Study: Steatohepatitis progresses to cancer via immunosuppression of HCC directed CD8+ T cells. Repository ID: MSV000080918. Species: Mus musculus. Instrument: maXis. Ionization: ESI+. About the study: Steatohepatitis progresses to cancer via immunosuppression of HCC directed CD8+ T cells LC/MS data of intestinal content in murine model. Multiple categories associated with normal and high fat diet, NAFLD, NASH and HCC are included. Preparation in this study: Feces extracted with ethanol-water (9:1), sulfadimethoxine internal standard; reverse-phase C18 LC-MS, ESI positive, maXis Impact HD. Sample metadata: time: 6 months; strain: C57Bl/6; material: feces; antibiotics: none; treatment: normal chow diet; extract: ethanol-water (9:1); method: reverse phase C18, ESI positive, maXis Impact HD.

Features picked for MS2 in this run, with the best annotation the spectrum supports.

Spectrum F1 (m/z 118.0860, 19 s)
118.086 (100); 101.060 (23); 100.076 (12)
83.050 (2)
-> The ion is C5H12NO2+.
Annotated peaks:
  118.086 precursor
  101.060 C5H9O2+
  100.076 C5H10NO+
  83.050 C5H7O+

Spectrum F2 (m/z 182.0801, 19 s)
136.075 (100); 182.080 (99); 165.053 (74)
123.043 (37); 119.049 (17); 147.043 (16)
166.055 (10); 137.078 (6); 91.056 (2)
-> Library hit: Tyrosine; C9H11NO3; [M+H]+; NC(Cc1ccc(O)cc1)C(=O)O.
Annotated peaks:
  182.080 precursor
  165.053 C9H9O3+
  147.043 C9H7O2+
  136.075 C8H10NO+
  123.043 C7H7O2+
  119.049 C8H7O+

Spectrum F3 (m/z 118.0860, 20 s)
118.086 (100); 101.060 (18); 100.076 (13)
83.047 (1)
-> The ion is C5H12NO2+.
Annotated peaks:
  118.086 precursor
  101.060 C5H9O2+
  100.076 C5H10NO+
  83.047 C5H7O+

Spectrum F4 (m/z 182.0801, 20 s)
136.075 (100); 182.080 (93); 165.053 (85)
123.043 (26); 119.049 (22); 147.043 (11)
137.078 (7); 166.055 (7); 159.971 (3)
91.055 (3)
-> [M+H]+, C9H11NO3, NC(Cc1ccc(O)cc1)C(=O)O, Tyrosine [level 2].
Annotated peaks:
  182.080 precursor
  165.053 C9H9O3+
  147.043 C9H7O2+
  136.075 C8H10NO+
  123.043 C7H7O2+
  119.049 C8H7O+
  91.055 C7H7+

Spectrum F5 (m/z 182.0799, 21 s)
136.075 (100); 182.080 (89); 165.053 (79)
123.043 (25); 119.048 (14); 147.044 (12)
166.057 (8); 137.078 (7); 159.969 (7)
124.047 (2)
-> C9H11NO3, seen as [M+H]+. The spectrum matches Tyrosine, Oc1ccc(CC(N)C(=O)O)cc1 (MSI level 2).
Annotated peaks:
  182.080 precursor
  165.053 C9H9O3+
  147.044 C9H7O2+
  136.075 C8H10NO+
  123.043 C7H7O2+
  119.048 C8H7O+

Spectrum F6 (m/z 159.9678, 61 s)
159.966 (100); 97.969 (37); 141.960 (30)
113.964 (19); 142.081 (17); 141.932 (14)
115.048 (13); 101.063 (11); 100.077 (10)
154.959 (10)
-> No confident match or formula.

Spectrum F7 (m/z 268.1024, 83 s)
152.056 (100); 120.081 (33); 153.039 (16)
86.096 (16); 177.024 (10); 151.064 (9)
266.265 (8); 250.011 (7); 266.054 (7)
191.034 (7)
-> The ion is C10H14N5O4+.
Possible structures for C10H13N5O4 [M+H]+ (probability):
  Nc1nc(=O)c2ncn(C3OC(CO)CC3O)c2[nH]1 (0.16)
  Oxetanocin G, N=c1nc(O)c2ncn(C3OC(CO)C3CO)c2[nH]1 (0.14)
  8-Oxo-2-deoxyadenosine, Nc1ncnc2c1[nH]c(=O)n2C1CC(O)C(CO)O1 (0.03)
  something else (0.67)
Annotated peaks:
  153.039 C5H5N4O2+
  152.056 C5H6N5O+
  120.081 C8H10N+

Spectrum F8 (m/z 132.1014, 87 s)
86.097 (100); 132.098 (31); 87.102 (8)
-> C6H14NO2+; most likely C6H13NO2 as [M+H]+. No structure assigned.
Possible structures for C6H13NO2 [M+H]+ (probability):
  Leucine, CC(C)CC(N)C(=O)O (0.14)
  Isoleucine, CCC(C)C(N)C(=O)O (0.08)
  something else (0.78)
Annotated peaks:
  86.097 C5H12N+

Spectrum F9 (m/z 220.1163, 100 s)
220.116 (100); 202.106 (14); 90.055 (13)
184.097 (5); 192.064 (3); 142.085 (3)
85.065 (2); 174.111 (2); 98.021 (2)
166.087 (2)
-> Tentative: pantothenic acid (C9H17NO5, [M+H]+), O=C(O)CCNC(=O)C(O)C(C)(C)CO, or a close isomer.
Annotated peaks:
  220.116 precursor
  202.106 C9H16NO4+
  184.097 C9H14NO3+
  174.111 C8H16NO3+
  166.087 C9H12NO2+
  142.085 C7H12NO2+
  90.055 C3H8NO2+
  85.065 C5H9O+

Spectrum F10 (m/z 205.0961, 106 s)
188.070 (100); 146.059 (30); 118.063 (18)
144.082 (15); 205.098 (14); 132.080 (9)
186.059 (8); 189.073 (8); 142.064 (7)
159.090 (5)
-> Formula C11H12N2O2, ion [M+H]+. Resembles Tryptophan (NC(Cc1c[nH]c2ccccc12)C(=O)O) but not peak for peak; possibly an isomer. Ambiguous: O=C(O)CNCc1c[nH]c2ccccc12 fits too.
Annotated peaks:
  205.098 precursor
  188.070 C11H10NO2+
  159.090 C10H11N2+
  146.059 C9H8NO+
  142.064 C10H8N+
  132.080 C9H10N+
  118.063 C8H8N+

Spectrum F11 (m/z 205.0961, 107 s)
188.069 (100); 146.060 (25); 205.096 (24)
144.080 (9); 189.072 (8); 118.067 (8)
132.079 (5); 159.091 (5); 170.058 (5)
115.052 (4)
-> Tryptophan, C11H12N2O2, [M+H]+, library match (level 2). SMILES NC(Cc1c[nH]c2ccccc12)C(=O)O The spectrum does not separate it from O=C(O)CNCc1c[nH]c2ccccc12.
Annotated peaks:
  205.096 precursor
  188.069 C11H10NO2+
  170.058 C11H8NO+
  159.091 C10H11N2+
  146.060 C9H8NO+
  144.080 C10H10N+
  132.079 C9H10N+
  115.052 C9H7+

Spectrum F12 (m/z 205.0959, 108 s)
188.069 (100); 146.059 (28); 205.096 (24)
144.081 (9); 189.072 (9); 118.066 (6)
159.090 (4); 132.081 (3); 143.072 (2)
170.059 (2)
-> Level 2: Tryptophan | C11H12N2O2 | [M+H]+ | NC(Cc1c[nH]c2ccccc12)C(=O)O The spectrum does not separate it from O=C(O)CNCc1c[nH]c2ccccc12.
Annotated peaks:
  205.096 precursor
  188.069 C11H10NO2+
  170.059 C11H8NO+
  159.090 C10H11N2+
  146.059 C9H8NO+
  144.081 C10H10N+
  132.081 C9H10N+
  118.066 C8H8N+

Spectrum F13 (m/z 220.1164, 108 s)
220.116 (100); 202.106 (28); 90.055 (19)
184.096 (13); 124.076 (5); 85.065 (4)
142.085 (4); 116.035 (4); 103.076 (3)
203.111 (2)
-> C9H17NO5, [M+H]+: pantothenic acid or an isomer (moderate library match). CC(C)(CO)C(O)C(=O)NCCC(=O)O.
Annotated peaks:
  220.116 precursor
  202.106 C9H16NO4+
  184.096 C9H14NO3+
  142.085 C7H12NO2+
  124.076 C7H10NO+
  116.035 C4H6NO3+
  103.076 C5H11O2+
  90.055 C3H8NO2+
  85.065 C5H9O+

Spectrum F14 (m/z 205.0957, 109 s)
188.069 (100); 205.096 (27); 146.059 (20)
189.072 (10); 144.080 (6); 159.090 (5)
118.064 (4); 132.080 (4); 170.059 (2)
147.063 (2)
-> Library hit: Tryptophan; C11H12N2O2; [M+H]+; NC(Cc1c[nH]c2ccccc12)C(=O)O. Ambiguous: O=C(O)CNCc1c[nH]c2ccccc12 fits too.
Annotated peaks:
  205.096 precursor
  188.069 C11H10NO2+
  170.059 C11H8NO+
  159.090 C10H11N2+
  146.059 C9H8NO+
  144.080 C10H10N+
  132.080 C9H10N+
  118.064 C8H8N+

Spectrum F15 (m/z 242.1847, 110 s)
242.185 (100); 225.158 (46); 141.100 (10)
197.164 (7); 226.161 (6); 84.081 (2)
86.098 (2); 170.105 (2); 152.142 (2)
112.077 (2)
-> C12H24N3O2+; most likely C12H23N3O2 as [M+H]+. No structure assigned.
Possible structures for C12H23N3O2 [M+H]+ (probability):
  3-(4-aminobutyl)-6-(2-methylpropyl)piperazine-2,5-dione, CC(C)CC1NC(=O)C(CCCCN)NC1=O (0.40)
  3-(4-aminobutyl)-6-[(2S)-butan-2-yl]piperazine-2,5-dione, CCC(C)C1NC(=O)C(CCCCN)NC1=O (in silico) (0.10)
  something else (0.50)
Annotated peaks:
  242.185 precursor
  225.158 C12H21N2O2+
  197.164 C11H21N2O+
  141.100 C7H13N2O+
  84.081 C5H10N+

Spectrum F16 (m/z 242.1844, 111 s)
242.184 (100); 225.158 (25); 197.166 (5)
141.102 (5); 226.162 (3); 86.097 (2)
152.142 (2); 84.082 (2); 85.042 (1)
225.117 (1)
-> C12H24N3O2+; most likely C12H23N3O2 as [M+H]+. No structure assigned.
Possible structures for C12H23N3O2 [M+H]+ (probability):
  3-(4-aminobutyl)-6-(2-methylpropyl)piperazine-2,5-dione, CC(C)CC1NC(=O)C(CCCCN)NC1=O (0.40)
  3-(4-aminobutyl)-6-[(2S)-butan-2-yl]piperazine-2,5-dione, CCC(C)C1NC(=O)C(CCCCN)NC1=O (in silico) (0.10)
  something else (0.50)
Annotated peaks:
  242.184 precursor
  225.158 C12H21N2O2+
  197.166 C11H21N2O+
  152.142 C10H18N+
  141.102 C7H13N2O+
  86.097 C5H12N+
  84.082 C5H10N+

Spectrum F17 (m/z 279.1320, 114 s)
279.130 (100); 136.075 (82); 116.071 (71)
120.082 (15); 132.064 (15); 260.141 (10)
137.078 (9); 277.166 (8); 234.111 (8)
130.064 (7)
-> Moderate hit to tyrosyl-proline, NC(Cc1ccc(O)cc1)C(=O)N1CCCC1C(=O)O; C14H18N2O4 as [M+H]+. The formula is firmer than the structure.
Annotated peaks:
  279.130 precursor
  234.111 C13H16NO3+
  136.075 C8H10NO+
  132.064 C5H10NO3+
  130.064 C9H8N+
  120.082 C8H10N+
  116.071 C5H10NO2+

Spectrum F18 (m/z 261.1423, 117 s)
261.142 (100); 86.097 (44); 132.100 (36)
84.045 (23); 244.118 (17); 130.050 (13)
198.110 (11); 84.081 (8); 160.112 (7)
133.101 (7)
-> Level 3: C11H20N2O5 | [M+H]+ | gamma-Glutamylleucine or isomer | CC(C)CC(NC(=O)CCC(N)C(=O)O)C(=O)O.
Annotated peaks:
  261.142 precursor
  244.118 C11H18NO5+
  198.110 C10H16NO3+
  132.100 C6H14NO2+
  130.050 C5H8NO3+
  86.097 C5H12N+
  84.045 C4H6NO+

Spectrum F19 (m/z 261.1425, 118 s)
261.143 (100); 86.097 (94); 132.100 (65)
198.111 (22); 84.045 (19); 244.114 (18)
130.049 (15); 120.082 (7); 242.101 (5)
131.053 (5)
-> Level 3: C11H20N2O5 | [M+H]+ | gamma-Glutamylleucine or isomer | CC(C)CC(NC(=O)CCC(N)C(=O)O)C(=O)O.
Annotated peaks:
  261.143 precursor
  244.114 C11H18NO5+
  198.111 C10H16NO3+
  132.100 C6H14NO2+
  130.049 C5H8NO3+
  86.097 C5H12N+
  84.045 C4H6NO+

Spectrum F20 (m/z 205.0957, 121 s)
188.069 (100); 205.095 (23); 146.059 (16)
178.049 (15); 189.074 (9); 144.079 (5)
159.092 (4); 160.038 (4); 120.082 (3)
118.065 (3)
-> [M+H]+ of Tryptophan (C11H12N2O2); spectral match. NC(Cc1c[nH]c2ccccc12)C(=O)O The spectrum does not separate it from O=C(O)CNCc1c[nH]c2ccccc12.
Annotated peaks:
  205.095 precursor
  188.069 C11H10NO2+
  159.092 C10H11N2+
  146.059 C9H8NO+
  144.079 C10H10N+
  118.065 C8H8N+

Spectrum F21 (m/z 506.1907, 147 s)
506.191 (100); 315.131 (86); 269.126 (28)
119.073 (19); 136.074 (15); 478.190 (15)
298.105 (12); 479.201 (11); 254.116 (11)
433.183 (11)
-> C27H28N3O7+; most likely C27H27N3O7 as [M+H]+. No structure assigned.
Possible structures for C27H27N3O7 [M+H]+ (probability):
  NC1Cc2ccc(O)c(c2)Oc2ccc(cc2)CC(C(=O)O)NC(=O)C(Cc2ccc(O)cc2)NC1=O (in silico) (0.14)
  NC1Cc2ccc(cc2)Oc2cc(ccc2O)CC(C(=O)O)N=C(O)C(Cc2ccc(O)cc2)N=C1O (in silico) (0.03)
  something else (0.83)
Annotated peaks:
  506.191 precursor
  478.190 C26H28N3O6+
  315.131 C17H19N2O4+
  269.126 C16H17N2O2+
  254.116 C16H16NO2+
  136.074 C8H10NO+

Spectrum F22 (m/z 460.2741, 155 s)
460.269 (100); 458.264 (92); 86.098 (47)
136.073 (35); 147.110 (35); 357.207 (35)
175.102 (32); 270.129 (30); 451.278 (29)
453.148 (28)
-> Unassigned.

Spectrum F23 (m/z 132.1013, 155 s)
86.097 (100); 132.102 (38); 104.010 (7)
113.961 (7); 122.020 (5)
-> C6H14NO2+; most likely C6H13NO2 as [M+H]+. No structure assigned.
Possible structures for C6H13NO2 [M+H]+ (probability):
  Leucine, CC(C)CC(N)C(=O)O (0.14)
  Isoleucine, CCC(C)C(N)C(=O)O (0.06)
  something else (0.80)
Annotated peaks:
  132.102 precursor
  86.097 C5H12N+

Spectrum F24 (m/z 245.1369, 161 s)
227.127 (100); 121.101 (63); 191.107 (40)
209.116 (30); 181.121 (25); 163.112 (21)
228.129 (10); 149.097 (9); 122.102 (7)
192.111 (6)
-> C12H21O5+; most likely C12H20O5 as [M+H]+. No structure assigned.
Annotated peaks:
  227.127 C12H19O4+
  209.116 C12H17O3+
  191.107 C12H15O2+
  181.121 C11H17O2+
  163.112 C11H15O+
  149.097 C10H13O+
  121.101 C9H13+

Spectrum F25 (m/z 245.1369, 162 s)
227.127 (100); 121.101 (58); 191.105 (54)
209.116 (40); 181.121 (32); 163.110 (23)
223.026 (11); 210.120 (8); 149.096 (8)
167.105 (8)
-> C12H21O5+; most likely C12H20O5 as [M+H]+. No structure assigned.
Annotated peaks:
  227.127 C12H19O4+
  209.116 C12H17O3+
  191.105 C12H15O2+
  181.121 C11H17O2+
  167.105 C10H15O2+
  163.110 C11H15O+
  149.096 C10H13O+
  121.101 C9H13+

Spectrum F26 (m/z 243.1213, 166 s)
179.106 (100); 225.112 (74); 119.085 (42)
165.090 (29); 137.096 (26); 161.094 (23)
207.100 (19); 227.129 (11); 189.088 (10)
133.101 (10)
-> C12H19O5+; most likely C12H18O5 as [M+H]+. No structure assigned.
Possible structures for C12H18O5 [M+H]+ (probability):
  O=C(O)CCC12CCCCC1(O)OC(=O)CC2 (0.10)
  O=C(O)CCC1(CCC(=O)O)CCCCC1=O (0.09)
  O=C(O)CCCCC1C(=O)CCC1CC(=O)O (in silico) (0.07)
  CC1CCC(CC(=O)O)C(CCC(=O)O)C1=O (0.05)
  3-[3-(2-carboxyethyl)-2-oxocyclohexyl]propanoic acid, O=C(O)CCC1CCCC(CCC(=O)O)C1=O (0.04)
  something else (0.65)
Annotated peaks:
  225.112 C12H17O4+
  207.100 C12H15O3+
  189.088 C12H13O2+
  179.106 C11H15O2+
  165.090 C10H13O2+
  161.094 C11H13O+
  137.096 C9H13O+
  133.101 C10H13+
  119.085 C9H11+

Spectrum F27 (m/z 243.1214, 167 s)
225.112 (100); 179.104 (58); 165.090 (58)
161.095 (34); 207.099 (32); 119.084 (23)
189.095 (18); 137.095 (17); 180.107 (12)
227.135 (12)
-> C12H19O5+; most likely C12H18O5 as [M+H]+. No structure assigned.
Possible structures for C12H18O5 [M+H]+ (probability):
  O=C(O)CCC12CCCCC1(O)OC(=O)CC2 (0.10)
  O=C(O)CCC1(CCC(=O)O)CCCCC1=O (0.09)
  O=C(O)CCCCC1C(=O)CCC1CC(=O)O (in silico) (0.07)
  CC1CCC(CC(=O)O)C(CCC(=O)O)C1=O (0.05)
  3-[3-(2-carboxyethyl)-2-oxocyclohexyl]propanoic acid, O=C(O)CCC1CCCC(CCC(=O)O)C1=O (0.04)
  something else (0.65)
Annotated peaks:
  225.112 C12H17O4+
  207.099 C12H15O3+
  179.104 C11H15O2+
  165.090 C10H13O2+
  161.095 C11H13O+
  137.095 C9H13O+
  119.084 C9H11+

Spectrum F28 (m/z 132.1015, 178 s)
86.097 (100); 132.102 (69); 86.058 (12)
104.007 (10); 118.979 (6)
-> C6H14NO2+; most likely C6H13NO2 as [M+H]+. No structure assigned.
Possible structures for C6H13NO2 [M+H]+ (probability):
  Leucine, CC(C)CC(N)C(=O)O (0.11)
  Isoleucine, CCC(C)C(N)C(=O)O (0.03)
  something else (0.86)
Annotated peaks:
  132.102 precursor
  86.097 C5H12N+
  86.058 C4H8NO+

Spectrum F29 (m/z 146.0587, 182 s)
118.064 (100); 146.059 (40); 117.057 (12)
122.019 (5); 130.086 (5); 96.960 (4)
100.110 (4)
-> The ion is C9H8NO+.
Annotated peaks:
  146.059 precursor
  118.064 C8H8N+

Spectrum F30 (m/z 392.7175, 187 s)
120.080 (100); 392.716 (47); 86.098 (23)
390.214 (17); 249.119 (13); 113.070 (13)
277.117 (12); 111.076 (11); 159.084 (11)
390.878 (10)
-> Not annotated.

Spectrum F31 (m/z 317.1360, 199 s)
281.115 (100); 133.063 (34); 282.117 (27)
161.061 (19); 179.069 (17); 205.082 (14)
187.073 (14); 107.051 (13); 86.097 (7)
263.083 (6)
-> C18H21O5+; most likely C18H20O5 as [M+H]+. No structure assigned.
Annotated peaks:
  281.115 C18H17O3+
  187.073 C12H11O2+
  179.069 C10H11O3+
  161.061 C10H9O2+
  133.063 C9H9O+

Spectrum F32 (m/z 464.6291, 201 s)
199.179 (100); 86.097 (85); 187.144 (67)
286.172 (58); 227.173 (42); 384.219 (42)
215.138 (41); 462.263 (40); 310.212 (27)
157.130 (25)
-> Unknown.

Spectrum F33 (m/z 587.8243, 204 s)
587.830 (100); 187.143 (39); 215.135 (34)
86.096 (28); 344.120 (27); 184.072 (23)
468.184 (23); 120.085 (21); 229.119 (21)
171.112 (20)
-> Unknown.

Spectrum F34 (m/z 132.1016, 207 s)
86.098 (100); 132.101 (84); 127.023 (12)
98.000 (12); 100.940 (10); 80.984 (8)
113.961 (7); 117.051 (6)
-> C6H14NO2+; most likely C6H13NO2 as [M+H]+. No structure assigned. Class: Carboxylic acids and derivatives.
Possible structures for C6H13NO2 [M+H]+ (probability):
  Isoleucine, CCC(C)C(N)C(=O)O (0.21)
  Leucine, CC(C)CC(N)C(=O)O (0.05)
  something else (0.74)
Annotated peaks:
  132.101 precursor
  86.098 C5H12N+

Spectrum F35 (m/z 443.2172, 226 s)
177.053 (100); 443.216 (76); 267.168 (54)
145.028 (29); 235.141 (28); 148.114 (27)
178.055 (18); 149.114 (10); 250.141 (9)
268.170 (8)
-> The ion is C24H31N2O6+.
Annotated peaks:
  443.216 precursor
  267.168 C14H23N2O3+
  250.141 C14H20NO3+
  177.053 C10H9O3+
  145.028 C9H5O2+

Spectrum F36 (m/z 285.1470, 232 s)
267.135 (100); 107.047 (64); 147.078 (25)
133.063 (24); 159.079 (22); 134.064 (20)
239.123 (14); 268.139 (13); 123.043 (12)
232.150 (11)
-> The ion is C18H21O3+.
Possible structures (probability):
  Enterodiol, OCC(Cc1cccc(O)c1)C(CO)Cc1cccc(O)c1 as [M+H-H2O]+ (0.30)
  Oc1cccc(CC2COCC2Cc2cccc(O)c2)c1 as [M+H]+ (0.03)
  something else (0.67)
Annotated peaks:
  267.135 C18H19O2+
  159.079 C11H11O+
  133.063 C9H9O+
  123.043 C7H7O2+
  107.047 C7H7O+

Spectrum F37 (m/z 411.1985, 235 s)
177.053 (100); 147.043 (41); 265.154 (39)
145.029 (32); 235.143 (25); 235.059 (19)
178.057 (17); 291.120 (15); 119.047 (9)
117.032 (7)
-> No confident match or formula.

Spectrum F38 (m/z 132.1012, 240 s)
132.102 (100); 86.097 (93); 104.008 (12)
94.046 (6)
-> C6H14NO2+; most likely C6H13NO2 as [M+H]+. No structure assigned.
Possible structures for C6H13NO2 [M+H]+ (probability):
  Isoleucine, CCC(C)C(N)C(=O)O (0.30)
  Leucine, CC(C)CC(N)C(=O)O (0.05)
  something else (0.65)
Annotated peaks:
  132.102 precursor
  86.097 C5H12N+
